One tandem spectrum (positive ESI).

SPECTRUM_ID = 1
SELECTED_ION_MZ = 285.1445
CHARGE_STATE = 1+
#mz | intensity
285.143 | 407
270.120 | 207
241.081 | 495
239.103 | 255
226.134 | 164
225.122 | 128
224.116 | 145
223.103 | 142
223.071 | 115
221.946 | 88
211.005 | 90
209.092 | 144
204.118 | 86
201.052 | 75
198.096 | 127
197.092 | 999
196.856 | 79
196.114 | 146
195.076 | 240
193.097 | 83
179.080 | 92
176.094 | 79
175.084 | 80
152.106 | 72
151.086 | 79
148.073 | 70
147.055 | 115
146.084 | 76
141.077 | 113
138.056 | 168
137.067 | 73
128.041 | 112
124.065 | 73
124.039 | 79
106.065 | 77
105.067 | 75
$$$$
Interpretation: Peaks explained: 241.081 C10H13N2O5+, 239.103 C11H15N2O4+, 209.092 C10H13N2O3+, 197.092 C9H13N2O3+, 195.076 C9H11N2O3+, 138.056 C7H8NO2+. C13H20N2O5, seen as [M+H]+; assigned to Palythene, CC=CNC1=C(OC)C(=NCC(=O)O)CC(O)(CO)C1. Likely class: Carboxylic acids and derivatives. (p = 0.94). It comes off at 1.6 min.
Ranked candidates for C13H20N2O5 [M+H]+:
  Palythene, CC=CNC1=C(OC)C(=NCC(=O)O)CC(O)(CO)C1 (94%)
  none of these (6%)

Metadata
Organism: Homo sapiens
Mass spectrometer: maXis
Material: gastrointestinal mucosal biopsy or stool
Method: organic extract, maXis
Title: Human dataset
Keywords: Human, Gastrointestinal tract
Accession: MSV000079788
